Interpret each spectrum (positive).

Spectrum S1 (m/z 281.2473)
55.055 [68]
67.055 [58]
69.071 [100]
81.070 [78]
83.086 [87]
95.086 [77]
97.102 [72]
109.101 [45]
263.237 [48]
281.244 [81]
Tentative: FA 18:2 (C18H32O2, [M+H]+). RT 8.3 min. Energy setting: 40.
Peak assignments: 55.055 C4H7+; 67.055 C5H7+; 69.071 C5H9+; 81.070 C6H9+; 83.086 C6H11+ loss of C12H22O2; 95.086 C7H11+ loss of C11H22O2; 97.102 C7H13+ loss of C11H20O2; 109.101 C8H13+ loss of C10H20O2; 263.237 C18H31O+ loss of H2O

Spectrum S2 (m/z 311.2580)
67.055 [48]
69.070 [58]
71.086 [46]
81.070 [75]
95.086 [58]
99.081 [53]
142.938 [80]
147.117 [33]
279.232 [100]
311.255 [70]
Composition C19H35O3+; not identified further. RT 8.4 min. Energy setting: 40.
Peak assignments: 67.055 C5H7+; 69.070 C5H9+; 71.086 C5H11+; 81.070 C6H9+; 95.086 C7H11+; 99.081 C6H11O+; 147.117 C11H15+ loss of C8H20O3; 279.232 C18H31O2+ loss of CH4O

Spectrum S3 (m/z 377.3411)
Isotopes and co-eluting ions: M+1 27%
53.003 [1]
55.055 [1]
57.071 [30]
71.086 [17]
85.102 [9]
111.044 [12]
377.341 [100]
Composition C25H45O2+; not identified further. Likely class: Phenols. RT 8.4 min. Energy setting: 40.
Peak assignments: 57.071 C4H9+; 71.086 C5H11+; 85.102 C6H13+; 111.044 C6H7O2+; 377.341 C25H45O2+ precursor

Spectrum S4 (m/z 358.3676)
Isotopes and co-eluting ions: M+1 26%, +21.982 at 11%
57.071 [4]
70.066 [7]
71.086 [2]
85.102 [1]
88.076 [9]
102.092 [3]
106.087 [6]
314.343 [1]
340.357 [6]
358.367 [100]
Composition C22H48NO2+; not identified further. RT 8.5 min. Energy setting: 40.
Peak assignments: 57.071 C4H9+; 71.086 C5H11+; 85.102 C6H13+; 314.343 C20H44NO+ loss of C2H4O; 340.357 C22H46NO+ loss of H2O; 358.367 C22H48NO2+ precursor

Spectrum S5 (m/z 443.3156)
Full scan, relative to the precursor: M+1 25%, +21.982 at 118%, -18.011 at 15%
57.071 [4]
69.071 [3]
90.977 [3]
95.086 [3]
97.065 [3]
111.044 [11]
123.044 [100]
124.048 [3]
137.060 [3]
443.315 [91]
Likely formula C28H42O4 ([M+H]+, ion C28H43O4+). Likely class: Phenols. RT 8.5 min. Energy setting: 40.
Ranked candidates for C28H42O4 [M+H]+: 5-[16-(3,5-dihydroxyphenyl)hexadecyl]benzene-1,3-diol, Oc1cc(O)cc(CCCCCCCCCCCCCCCCc2cc(O)cc(O)c2)c1 (in silico) (0.13); 2-[16-(2,5-dihydroxyphenyl)hexadecyl]benzene-1,4-diol, Oc1ccc(O)c(CCCCCCCCCCCCCCCCc2cc(O)ccc2O)c1 (0.04); other (0.83)
Peak assignments: 111.044 C6H7O2+; 123.044 C7H7O2+; 443.315 C28H43O4+ precursor

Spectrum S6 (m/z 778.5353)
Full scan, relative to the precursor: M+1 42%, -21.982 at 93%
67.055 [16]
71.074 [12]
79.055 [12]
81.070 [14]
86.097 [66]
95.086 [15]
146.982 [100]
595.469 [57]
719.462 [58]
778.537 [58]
Composition C42H78NNaO8P+; not identified further. Likely class: Glycerophospholipids. RT 8.6 min. Energy setting: 40.
Peak assignments: 67.055 C5H7+; 79.055 C6H7+; 81.070 C6H9+; 86.097 C5H12N+; 95.086 C7H11+; 146.982 C2H5NaO4P+; 719.462 C39H69NaO8P+ loss of C3H9N; 778.537 C42H78NNaO8P+ precursor

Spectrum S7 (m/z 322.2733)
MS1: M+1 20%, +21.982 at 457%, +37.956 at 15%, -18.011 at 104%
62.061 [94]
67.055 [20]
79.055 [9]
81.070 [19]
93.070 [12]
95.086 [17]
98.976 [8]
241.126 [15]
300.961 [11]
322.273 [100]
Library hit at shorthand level: NAE 18:3 | C20H35NO2 | [M+H]+. RT 8.7 min. Energy setting: 40.
Peak assignments: 62.061 C2H8NO+; 67.055 C5H7+; 79.055 C6H7+; 81.070 C6H9+; 93.070 C7H9+; 95.086 C7H11+; 322.273 C20H36NO2+ precursor

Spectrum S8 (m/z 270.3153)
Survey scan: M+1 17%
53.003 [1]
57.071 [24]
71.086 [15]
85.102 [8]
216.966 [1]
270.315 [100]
Composition C18H40N+; not identified further. RT 8.7 min. Energy setting: 40.
Peak assignments: 57.071 C4H9+; 71.086 C5H11+ loss of C13H29N; 85.102 C6H13+ loss of C12H27N; 270.315 C18H40N+ precursor

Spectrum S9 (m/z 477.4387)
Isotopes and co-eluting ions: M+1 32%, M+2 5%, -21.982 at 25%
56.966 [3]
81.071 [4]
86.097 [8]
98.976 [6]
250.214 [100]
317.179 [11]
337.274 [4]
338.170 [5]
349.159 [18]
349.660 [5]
Composition C28H58N2NaO2+; not identified further. Another ion of the same compound would help confirm this. RT 8.7 min. Energy setting: 40.
Peak assignments: 86.097 C5H12N+; 250.214 C14H29NNaO+

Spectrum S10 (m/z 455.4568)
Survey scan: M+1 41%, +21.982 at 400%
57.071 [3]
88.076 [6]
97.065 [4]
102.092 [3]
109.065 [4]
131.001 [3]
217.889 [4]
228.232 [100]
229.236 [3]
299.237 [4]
Composition C28H59N2O2+; not identified further. RT 8.7 min. Energy setting: 40.
Peak assignments: 88.076 C4H10NO+; 228.232 C14H30NO+

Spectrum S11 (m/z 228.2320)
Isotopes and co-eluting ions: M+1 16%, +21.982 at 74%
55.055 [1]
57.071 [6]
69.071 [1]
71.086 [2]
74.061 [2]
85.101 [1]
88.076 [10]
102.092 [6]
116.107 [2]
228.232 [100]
Composition C14H30NO+; not identified further. Possibly formed in the source. RT 8.8 min. Energy setting: 40.
Peak assignments: 55.055 C4H7+ loss of C10H23NO; 57.071 C4H9+ loss of C10H21NO; 69.071 C5H9+ loss of C9H21NO; 71.086 C5H11+ loss of C9H19NO; 74.061 C3H8NO+ loss of C11H22; 85.101 C6H13+ loss of C8H17NO; 88.076 C4H10NO+ loss of C10H20; 102.092 C5H12NO+ loss of C9H18; 116.107 C6H14NO+ loss of C8H16; 228.232 C14H30NO+ precursor

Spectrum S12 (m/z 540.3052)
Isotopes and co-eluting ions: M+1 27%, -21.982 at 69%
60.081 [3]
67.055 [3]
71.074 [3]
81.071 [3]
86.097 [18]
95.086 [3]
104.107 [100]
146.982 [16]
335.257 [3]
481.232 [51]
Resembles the [M+Na]+ spectrum of LPC 18:1 (m/z 544.3374); the precursor differs by -H4. So [M+Na]+ of C26H48NO7P. Suggests four fewer hydrogens (two more double bonds or rings). RT 8.8 min. Energy setting: 40.
Peak assignments: 81.071 C6H9+; 86.097 C5H12N+; 95.086 C7H11+; 104.107 C5H14NO+; 146.982 C2H5NaO4P+; 335.257 C19H36NaO3+; 481.232 C23H39NaO7P+ loss of C3H9N

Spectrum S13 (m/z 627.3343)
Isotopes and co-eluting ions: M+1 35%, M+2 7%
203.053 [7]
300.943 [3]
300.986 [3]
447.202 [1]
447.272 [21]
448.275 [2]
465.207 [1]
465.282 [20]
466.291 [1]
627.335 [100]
Likely formula C30H52O12 ([M+Na]+, ion C30H52NaO12+). RT 8.8 min. Energy setting: 40.
Ranked candidates for C30H52O12 [M+Na]+: CCCCCC=CCC=CCCCCCCCC(=O)OCC1(OC2OC(CO)C(O)C(O)C2O)OC(CO)C(O)C1O (0.17); CCCCCC=CCC=CCCCCCCCC(=O)OCC1OC(CO)(OC2OC(CO)C(O)C(O)C2O)C(O)C1O (0.05); CCCCCC=CCC=CCCCCCCCC(=O)C1(O)C(O)C(CO)OC(OC2(CO)OC(CO)C(O)C2O)C1O (0.04); CCCCCC=CCC=CCCCCCCCC(=O)OCC1OC(OC2(CO)OC(CO)C(O)C2O)C(O)C(O)C1O (0.04); CCCCCC=CCC=CCCCCCCCC(=O)OC1C(O)C(CO)OC1(CO)OC1OC(CO)C(O)C(O)C1O (0.03); other (0.67)
Peak assignments: 203.053 C6H12NaO6+; 447.272 C24H40NaO6+ loss of C6H12O6; 465.282 C24H42NaO7+ loss of C6H10O5; 627.335 C30H52NaO12+ precursor

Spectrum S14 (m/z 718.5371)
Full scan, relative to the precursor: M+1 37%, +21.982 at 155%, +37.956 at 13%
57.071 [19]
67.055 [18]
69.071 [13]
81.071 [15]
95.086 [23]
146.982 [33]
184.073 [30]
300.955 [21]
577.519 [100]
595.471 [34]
Composition C39H77NO8P+; not identified further. RT 8.9 min. Energy setting: 40.
Peak assignments: 57.071 C4H9+; 67.055 C5H7+; 69.071 C5H9+; 81.071 C6H9+; 95.086 C7H11+; 184.073 C5H15NO4P+; 577.519 C37H69O4+ loss of C2H8NO4P; 595.471 C32H68O7P+ loss of C7H9NO

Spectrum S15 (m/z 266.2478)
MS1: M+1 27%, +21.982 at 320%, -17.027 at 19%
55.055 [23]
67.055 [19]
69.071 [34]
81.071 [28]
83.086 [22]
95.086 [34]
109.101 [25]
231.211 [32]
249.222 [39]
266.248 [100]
Composition C17H32NO+; not identified further. RT 8.9 min. Energy setting: 40.
Peak assignments: 55.055 C4H7+; 67.055 C5H7+ loss of C12H25NO; 69.071 C5H9+ loss of C12H23NO; 81.071 C6H9+ loss of C11H23NO; 83.086 C6H11+ loss of C11H21NO; 95.086 C7H11+ loss of C10H21NO; 109.101 C8H13+ loss of C9H19NO; 231.211 C17H27+ loss of H2O + NH3; 249.222 C17H29O+ loss of NH3; 266.248 C17H32NO+ precursor

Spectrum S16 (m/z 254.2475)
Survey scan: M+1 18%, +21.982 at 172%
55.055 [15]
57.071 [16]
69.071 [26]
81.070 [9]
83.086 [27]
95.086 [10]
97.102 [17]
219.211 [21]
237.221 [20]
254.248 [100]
Composition C16H32NO+; not identified further. RT 9.0 min. Energy setting: 40.
Peak assignments: 55.055 C4H7+ loss of C12H25NO; 57.071 C4H9+ loss of C12H23NO; 69.071 C5H9+ loss of C11H23NO; 81.070 C6H9+ loss of C10H23NO; 83.086 C6H11+ loss of C10H21NO; 95.086 C7H11+ loss of C9H21NO; 97.102 C7H13+ loss of C9H19NO; 219.211 C16H27+ loss of H2O + NH3; 237.221 C16H29O+ loss of NH3; 254.248 C16H32NO+ precursor

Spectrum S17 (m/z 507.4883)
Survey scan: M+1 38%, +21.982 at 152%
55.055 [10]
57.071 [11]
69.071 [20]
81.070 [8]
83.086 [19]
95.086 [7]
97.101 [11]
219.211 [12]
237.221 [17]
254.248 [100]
Composition C32H63N2O2+; not identified further. RT 9.0 min. Energy setting: 40.
Peak assignments: 55.055 C4H7+; 57.071 C4H9+; 69.071 C5H9+; 81.070 C6H9+; 83.086 C6H11+; 95.086 C7H11+; 97.101 C7H13+; 219.211 C16H27+; 237.221 C16H29O+; 254.248 C16H32NO+

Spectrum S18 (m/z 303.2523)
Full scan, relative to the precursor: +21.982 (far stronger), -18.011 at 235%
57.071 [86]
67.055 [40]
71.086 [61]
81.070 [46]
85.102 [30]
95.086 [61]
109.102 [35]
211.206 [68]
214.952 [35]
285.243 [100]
[M+H]+ of MG 14:0, C17H34O4; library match, given at the level the spectrum supports. RT 9.0 min. Energy setting: 40.
Peak assignments: 57.071 C4H9+; 67.055 C5H7+; 71.086 C5H11+; 81.070 C6H9+; 85.102 C6H13+; 95.086 C7H11+; 109.102 C8H13+ loss of C9H22O4; 211.206 C14H27O+ loss of C3H8O3; 285.243 C17H33O3+ loss of H2O

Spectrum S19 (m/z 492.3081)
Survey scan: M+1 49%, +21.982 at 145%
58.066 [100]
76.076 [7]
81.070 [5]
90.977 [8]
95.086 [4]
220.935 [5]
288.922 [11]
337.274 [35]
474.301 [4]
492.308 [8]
Likely formula C24H46NO7P ([M+H]+, ion C24H47NO7P+). RT 9.0 min. Energy setting: 40.
Ranked candidates for C24H46NO7P [M+H]+: CCCCCC=CCC=CCCCCCCCC(=O)OCC(O)COP(=O)(O)OCCNC (in silico) (0.16); CCCCCC=CCC=CCCCCCCCC(=O)OC(CO)COP(=O)(O)OCCNC (in silico) (0.06); other (0.78)
Peak assignments: 58.066 C3H8N+; 76.076 C3H10NO+; 81.070 C6H9+; 95.086 C7H11+; 337.274 C21H37O3+ loss of C3H10NO4P; 474.301 C24H45NO6P+ loss of H2O; 492.308 C24H47NO7P+ precursor

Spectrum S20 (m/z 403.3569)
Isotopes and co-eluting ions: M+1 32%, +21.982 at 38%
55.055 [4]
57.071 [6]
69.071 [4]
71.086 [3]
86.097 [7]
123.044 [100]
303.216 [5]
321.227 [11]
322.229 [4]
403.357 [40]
Composition C27H47O2+; not identified further. RT 9.1 min. Energy setting: 40.
Ranked candidates for C27H46O2 [M+H]+: 2-henicos-1-enylbenzene-1,3-diol, CCCCCCCCCCCCCCCCCCCC=Cc1c(O)cccc1O (0.14); CCCCCCCCCCCCCCCCCCCCCC1=CC(=O)C=CC1=O (in silico) (0.05); other (0.81)
Peak assignments: 55.055 C4H7+; 57.071 C4H9+; 123.044 C7H7O2+; 403.357 C27H47O2+ precursor

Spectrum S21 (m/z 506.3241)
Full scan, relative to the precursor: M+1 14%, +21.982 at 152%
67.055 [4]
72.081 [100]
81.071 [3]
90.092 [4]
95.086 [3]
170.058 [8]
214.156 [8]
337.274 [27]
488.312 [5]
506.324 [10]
Likely formula C25H48NO7P ([M+H]+, ion C25H49NO7P+). RT 9.1 min. Energy setting: 40.
Ranked candidates for C25H48NO7P [M+H]+: CCCCCC=CCC=CCCCCCCCC(=O)OC(CO)COP(=O)(O)OCCN(C)C (0.23); CCCCCC=CCC=CCCCCCCCC(=O)OCC(O)COP(=O)(O)OCCN(C)C (in silico) (0.16); other (0.61)
Peak assignments: 72.081 C4H10N+; 170.058 C4H13NO4P+; 337.274 C21H37O3+ loss of C4H12NO4P; 506.324 C25H49NO7P+ precursor

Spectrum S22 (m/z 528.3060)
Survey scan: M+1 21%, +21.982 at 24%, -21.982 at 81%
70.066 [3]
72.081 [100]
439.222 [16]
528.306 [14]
Likely formula C25H48NO7P ([M+Na]+, ion C25H48NNaO7P+). Another ion of the same compound would help confirm this. RT 9.1 min. Energy setting: 40.
Peak assignments: 72.081 C4H10N+; 439.222 C21H37NaO6P+ loss of C4H11NO; 528.306 C25H48NNaO7P+ precursor

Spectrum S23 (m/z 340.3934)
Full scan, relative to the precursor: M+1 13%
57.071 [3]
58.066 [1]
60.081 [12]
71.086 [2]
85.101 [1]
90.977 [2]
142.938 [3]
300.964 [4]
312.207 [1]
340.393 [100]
Composition C23H50N+; not identified further. RT 9.2 min. Energy setting: 40.
Ranked candidates for C23H50N [M]+: Eicosyltrimethylammonium, CCCCCCCCCCCCCCCCCCCC[N+](C)(C)C (0.36); other (0.64)
Peak assignments: 57.071 C4H9+; 58.066 C3H8N+; 60.081 C3H10N+; 71.086 C5H11+; 85.101 C6H13+; 340.393 C23H50N+ precursor

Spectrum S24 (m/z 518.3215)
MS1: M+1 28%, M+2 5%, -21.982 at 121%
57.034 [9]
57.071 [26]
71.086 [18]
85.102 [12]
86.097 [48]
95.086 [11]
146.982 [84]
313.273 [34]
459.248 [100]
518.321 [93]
Composition C24H50NNaO7P+; not identified further. RT 9.4 min. Energy setting: 40.
Peak assignments: 57.034 C3H5O+; 57.071 C4H9+; 71.086 C5H11+; 85.102 C6H13+; 86.097 C5H12N+; 95.086 C7H11+; 146.982 C2H5NaO4P+; 313.273 C19H37O3+; 459.248 C21H41NaO7P+ loss of C3H9N; 518.321 C24H50NNaO7P+ precursor

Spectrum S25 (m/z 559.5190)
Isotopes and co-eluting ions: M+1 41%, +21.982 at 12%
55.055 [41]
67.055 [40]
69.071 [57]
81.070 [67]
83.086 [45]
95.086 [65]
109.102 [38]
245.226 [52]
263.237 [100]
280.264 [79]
Composition C36H67N2O2+; not identified further. RT 9.4 min. Energy setting: 40.
Peak assignments: 55.055 C4H7+; 67.055 C5H7+; 69.071 C5H9+; 81.070 C6H9+; 83.086 C6H11+; 95.086 C7H11+; 109.102 C8H13+; 245.226 C18H29+; 263.237 C18H31O+; 280.264 C18H34NO+

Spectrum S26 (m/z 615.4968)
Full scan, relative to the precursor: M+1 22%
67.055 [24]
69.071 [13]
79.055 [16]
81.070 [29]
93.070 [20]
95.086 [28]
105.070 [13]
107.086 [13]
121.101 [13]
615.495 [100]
Level 3: related to DG 36:6, with +H2 (+2.0157 Da). So [M+H]+ of C39H66O5. Suggests two more hydrogens (a reduced form). The link is tentative. RT 9.4 min. Energy setting: 40.
Peak assignments: 67.055 C5H7+; 69.071 C5H9+; 79.055 C6H7+; 81.070 C6H9+; 93.070 C7H9+; 95.086 C7H11+; 105.070 C8H9+; 107.086 C8H11+; 121.101 C9H13+; 615.495 C39H67O5+ precursor

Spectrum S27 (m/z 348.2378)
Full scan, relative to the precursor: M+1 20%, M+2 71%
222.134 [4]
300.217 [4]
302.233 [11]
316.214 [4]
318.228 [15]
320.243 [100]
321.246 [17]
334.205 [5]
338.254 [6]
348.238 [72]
Formula only (level 4): ion C17H34NO6+; adduct uncertain. RT 9.4 min. Energy setting: 40.
Peak assignments: 300.217 C16H30NO4+ loss of CH4O2; 302.233 C16H32NO4+ loss of CH2O2; 316.214 C16H30NO5+ loss of CH4O; 318.228 C16H32NO5+ loss of CH2O; 320.243 C16H34NO5+ loss of CO; 348.238 C17H34NO6+ precursor

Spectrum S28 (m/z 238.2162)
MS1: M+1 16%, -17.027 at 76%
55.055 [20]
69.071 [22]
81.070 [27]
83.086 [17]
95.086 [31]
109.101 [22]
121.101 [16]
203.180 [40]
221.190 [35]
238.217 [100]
Composition C15H28NO+; not identified further. RT 9.5 min. Energy setting: 40.
Peak assignments: 55.055 C4H7+ loss of C11H21NO; 69.071 C5H9+ loss of C10H19NO; 81.070 C6H9+ loss of C9H19NO; 83.086 C6H11+ loss of C9H17NO; 95.086 C7H11+ loss of C8H17NO; 109.101 C8H13+ loss of C7H15NO; 121.101 C9H13+ loss of C6H15NO; 203.180 C15H23+ loss of H2O + NH3; 221.190 C15H25O+ loss of NH3; 238.217 C15H28NO+ precursor

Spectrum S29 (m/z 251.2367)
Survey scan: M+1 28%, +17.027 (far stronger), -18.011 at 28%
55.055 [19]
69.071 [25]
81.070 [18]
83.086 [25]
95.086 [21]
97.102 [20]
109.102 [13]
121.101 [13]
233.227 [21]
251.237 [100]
Composition C17H31O+; not identified further. RT 9.5 min. Energy setting: 40.
Peak assignments: 55.055 C4H7+ loss of C13H24O; 69.071 C5H9+ loss of C12H22O; 81.070 C6H9+ loss of C11H22O; 83.086 C6H11+ loss of C11H20O; 95.086 C7H11+ loss of C10H20O; 97.102 C7H13+ loss of C10H18O; 109.102 C8H13+ loss of C9H18O; 121.101 C9H13+ loss of C8H18O; 233.227 C17H29+ loss of H2O; 251.237 C17H31O+ precursor

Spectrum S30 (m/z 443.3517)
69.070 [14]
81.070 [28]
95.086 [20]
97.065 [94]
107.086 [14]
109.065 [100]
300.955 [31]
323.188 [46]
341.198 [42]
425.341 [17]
Likely formula C29H46O3 ([M+H]+, ion C29H47O3+). RT 9.5 min. Energy setting: 40.
Peak assignments: 69.070 C5H9+; 81.070 C6H9+; 95.086 C7H11+; 97.065 C6H9O+; 107.086 C8H11+; 109.065 C7H9O+; 425.341 C29H45O2+ loss of H2O

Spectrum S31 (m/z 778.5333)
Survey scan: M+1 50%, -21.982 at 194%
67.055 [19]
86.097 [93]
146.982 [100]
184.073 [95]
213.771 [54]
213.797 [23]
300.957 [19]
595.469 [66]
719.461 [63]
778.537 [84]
Composition C42H78NNaO8P+; not identified further. RT 9.6 min. Energy setting: 40.
Peak assignments: 67.055 C5H7+; 86.097 C5H12N+; 146.982 C2H5NaO4P+; 719.461 C39H69NaO8P+ loss of C3H9N; 778.537 C42H78NNaO8P+ precursor

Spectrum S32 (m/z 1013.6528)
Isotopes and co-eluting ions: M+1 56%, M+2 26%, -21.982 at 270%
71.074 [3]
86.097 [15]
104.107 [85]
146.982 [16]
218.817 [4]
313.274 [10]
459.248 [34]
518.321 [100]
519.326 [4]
Composition C48H100N2NaO14P2+; not identified further. RT 9.6 min. Energy setting: 40.
Peak assignments: 86.097 C5H12N+; 104.107 C5H14NO+; 146.982 C2H5NaO4P+

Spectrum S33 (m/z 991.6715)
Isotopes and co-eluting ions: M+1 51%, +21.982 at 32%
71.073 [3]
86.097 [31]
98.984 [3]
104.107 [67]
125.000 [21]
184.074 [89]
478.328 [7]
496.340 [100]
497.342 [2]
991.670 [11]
Composition C48H101N2O14P2+; not identified further. RT 9.6 min. Energy setting: 40.
Peak assignments: 86.097 C5H12N+; 104.107 C5H14NO+; 125.000 C2H6O4P+; 184.074 C5H15NO4P+; 478.328 C24H49NO6P+; 991.670 C48H101N2O14P2+ precursor

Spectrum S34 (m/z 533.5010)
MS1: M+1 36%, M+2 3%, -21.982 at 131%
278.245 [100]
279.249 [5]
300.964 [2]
Composition C32H66N2NaO2+; not identified further. Another ion of the same compound would help confirm this. RT 9.7 min. Energy setting: 40.
Peak assignments: 278.245 C16H33NNaO+

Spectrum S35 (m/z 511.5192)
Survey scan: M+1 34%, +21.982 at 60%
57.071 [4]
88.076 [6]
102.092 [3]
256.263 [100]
Composition C32H67N2O2+; not identified further. Likely class: Fatty Acyls. RT 9.7 min. Energy setting: 40.
Peak assignments: 88.076 C4H10NO+; 256.263 C16H34NO+

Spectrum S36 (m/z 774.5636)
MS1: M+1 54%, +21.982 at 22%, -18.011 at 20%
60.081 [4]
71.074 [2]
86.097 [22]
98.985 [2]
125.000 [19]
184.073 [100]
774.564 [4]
Composition C42H81NO9P+; not identified further. Likely class: Glycerophospholipids. RT 9.7 min. Energy setting: 40.
Peak assignments: 86.097 C5H12N+; 125.000 C2H6O4P+; 184.073 C5H15NO4P+; 774.564 C42H81NO9P+ precursor

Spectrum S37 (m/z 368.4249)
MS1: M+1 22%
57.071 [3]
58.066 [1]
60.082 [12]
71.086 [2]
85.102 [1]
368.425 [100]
Composition C25H54N+; not identified further. RT 9.7 min. Energy setting: 40.
Peak assignments: 57.071 C4H9+; 58.066 C3H8N+; 60.082 C3H10N+; 71.086 C5H11+; 85.102 C6H13+; 368.425 C25H54N+ precursor

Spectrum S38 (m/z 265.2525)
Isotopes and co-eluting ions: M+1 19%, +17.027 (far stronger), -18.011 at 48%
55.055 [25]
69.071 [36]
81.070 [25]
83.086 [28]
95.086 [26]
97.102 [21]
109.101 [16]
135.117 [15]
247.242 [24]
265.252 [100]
Composition C18H33O+; not identified further. Likely class: Fatty Acyls. RT 9.8 min. Energy setting: 40.
Peak assignments: 55.055 C4H7+; 69.071 C5H9+ loss of C13H24O; 81.070 C6H9+ loss of C12H24O; 83.086 C6H11+ loss of C12H22O; 95.086 C7H11+ loss of C11H22O; 97.102 C7H13+ loss of C11H20O; 109.101 C8H13+ loss of C10H20O; 135.117 C10H15+ loss of C8H18O; 247.242 C18H31+ loss of H2O; 265.252 C18H33O+ precursor

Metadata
Sample origin: Triticum aestivum
Instrument: Thermo Q Exactive HF-X Orbitrap
Strain: Zhengmai 7698
Material: grain
Extract: 80% methanol
Method: positive polarity, C18
This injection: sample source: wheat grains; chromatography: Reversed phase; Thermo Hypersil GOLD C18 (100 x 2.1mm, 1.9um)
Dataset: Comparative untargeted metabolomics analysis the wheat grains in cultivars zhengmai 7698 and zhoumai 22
